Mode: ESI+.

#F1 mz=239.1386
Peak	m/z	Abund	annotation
1	193.1334	100	C11H17N2O+
2	239.1387	77	C12H19N2O3+ precursor
3	116.0708	26	C5H10NO2+
4	70.0659	24	C4H8N+
5	221.1281	20	C12H17N2O2+
6	84.0813	15	C5H10N+
7	194.1367	15
8	212.1278	14	C11H18NO3+
9	56.0503	12	C3H6N+
10	122.9392	11
11	151.9834	10
12	72.0815	9	C4H10N+
13	73.0291	9	C3H5O2+
14	120.0115	8
15	176.1069	7	C11H14NO+
16	129.1021	6	C6H13N2O+
17	165.1386	5	C10H17N2+
18	222.1232	5
19	164.1069	5	C10H14NO+
20	130.0862	5	C6H12NO2+
21	122.0270	4
22	89.1078	4
Composition C12H19N2O3+; not identified further. Retention time: 14.6 min. CE 30.

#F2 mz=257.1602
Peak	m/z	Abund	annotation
1	72.0815	100	C4H10N+
2	129.1022	40	C6H13N2O+
3	74.0971	25	C4H12N+
4	188.0477	18
5	240.1338	17	C11H18N3O3+
6	223.1074	14
7	257.1604	12	C11H21N4O3+ precursor
8	187.0444	8
9	222.1234	8	C11H16N3O2+
10	84.0813	7	C5H10N+
11	239.1498	6	C11H19N4O2+
12	195.1126	4
13	185.0376	3
14	73.0848	3
15	212.0948	3
16	130.1054	3
Ion C11H21N4O3+, likely [M+H]+ of C11H20N4O3; structure open. Retention time: 14.6 min. CE 30.

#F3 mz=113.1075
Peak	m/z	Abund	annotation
1	70.0659	100	C4H8N+
2	113.1075	91	C6H13N2+ precursor
3	96.0812	73	C6H10N+
4	111.0919	50
5	72.0815	37	C4H10N+
6	68.0502	15	C4H6N+
7	111.0807	14
8	58.0660	12	C3H8N+
9	97.0651	10
10	95.0608	9
11	69.0706	8	C5H9+
12	55.0551	6	C4H7+
13	84.0814	6	C5H10N+
14	56.0504	6	C3H6N+
15	97.0763	6	C5H9N2+
16	79.0548	6
17	111.0555	5
18	72.0451	5
19	86.0606	5
20	67.0550	5	C5H7+
21	95.0495	4
22	94.0655	4
Composition C6H13N2+; not identified further. Retention time: 14.6 min. CE 30.

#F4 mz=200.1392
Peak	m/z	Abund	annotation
1	183.1126	100	C9H15N2O2+
2	200.1391	58	C9H18N3O2+ precursor
3	84.0813	11	C5H10N+
4	184.1161	10
5	127.0502	9	C5H7N2O2+
6	155.1177	9	C8H15N2O+
7	99.0556	9	C4H7N2O+
8	198.1844	8
9	181.0969	6
10	129.1023	6	C6H13N2O+
11	123.0805	5	C8H11O+
12	101.1077	4	C5H13N2+
13	139.0864	4
14	72.0815	3
15	153.1021	3
16	128.1433	3
17	74.0971	3
18	136.1064	3
19	70.0659	2
20	125.0710	2
Composition C9H18N3O2+; not identified further. Retention time: 14.6 min. CE 30.

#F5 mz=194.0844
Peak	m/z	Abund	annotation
1	194.0843	100	C7H16NO3S+ precursor
2	72.0815	49	C4H10N+
3	123.0111	18	C3H7O3S+
4	146.0269	6	C5H8NO2S+
5	62.0609	6	C2H8NO+
6	147.0803	4
7	132.0113	3	C4H6NO2S+
8	192.0322	2
9	135.0441	2
10	167.0699	2
11	71.0736	2
12	141.0214	2
13	59.0500	2
14	73.0848	2
15	148.0334	2
16	120.9957	1
17	135.1029	1
18	84.0813	1
19	58.0659	1
20	167.1178	1
21	105.0008	1
22	70.0658	1
Composition C7H16NO3S+; not identified further. Retention time: 14.7 min. CE 30.
Structure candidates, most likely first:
  C=C[N+](C)(C)CCCS(=O)(=O)O as [M]+ (in silico) 0.15
  3-[2-hydroxypropyl(methyl)amino]propane-1-sulfonic acid, CC(O)CN(C)CCCS(=O)(=O)O as [M+H-H2O]+ 0.08
  C[N+](C)(CCO)CCCS(=O)(=O)[O-] as [M+H-H2O]+ 0.06
  not listed 0.71

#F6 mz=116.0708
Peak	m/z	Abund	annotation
1	70.0658	100	C4H8N+
2	72.0815	42	C4H10N+
3	116.0707	37	C5H10NO2+ precursor
4	100.0760	19
5	114.0915	12
6	71.0692	5
7	55.0551	4
8	98.0968	3
9	100.1124	3
10	58.0659	3
11	74.0517	2
Ion C5H10NO2+, likely [M+H]+ of C5H9NO2; structure open. Retention time: 14.7 min. CE 30.

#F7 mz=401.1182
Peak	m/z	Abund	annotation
1	309.1077	100	C14H17N2O6+
2	337.1024	85	C15H17N2O7+
3	327.1180	43	C14H19N2O7+
4	285.2029	40
5	355.1127	36	C15H19N2O8+
6	291.0978	34	C14H15N2O5+
7	89.1078	31	C4H13N2+
8	102.0553	25	C4H8NO2+
9	193.1333	25	C11H17N2O+
10	319.0920	24	C15H15N2O6+
11	72.0815	20	C4H10N+
12	283.1285	19	C13H19N2O5+
13	136.0757	18	C8H10NO+
14	310.1103	18
15	373.1244	16	C15H21N2O9+
16	180.0655	12	C9H10NO3+
17	338.1056	12
18	265.1177	12	C13H17N2O4+
19	130.0498	10	C5H8NO3+
20	208.0602	10	C10H10NO4+
21	207.9553	9
22	356.1161	8
Level 4: C16H20N2O10 | [M+H]+. Retention time: 14.7 min. CE 30.

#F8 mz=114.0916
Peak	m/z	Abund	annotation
1	70.0659	100	C4H8N+
2	72.0815	29	C4H10N+
3	114.0915	25	C6H12NO+ precursor
4	96.0812	14	C6H10N+
5	68.0502	7	C4H6N+
6	97.0764	6
7	55.0551	3
8	98.0969	3
9	58.0660	3
10	97.0652	2
Composition C6H12NO+; not identified further. Retention time: 14.7 min. CE 30.

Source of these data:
Organism: Mus musculus gut microbiota
Mass spectrometer: Thermo Q Exactive Orbitrap
Study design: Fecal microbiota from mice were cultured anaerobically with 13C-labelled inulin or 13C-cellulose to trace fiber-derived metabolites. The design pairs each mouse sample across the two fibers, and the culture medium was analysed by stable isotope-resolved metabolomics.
Method: HILIC positive mode
Time: 24 h
Material: culture medium of fecal microbiota
Dose: 4 g/L
Treatment: 13C-inulin
Study: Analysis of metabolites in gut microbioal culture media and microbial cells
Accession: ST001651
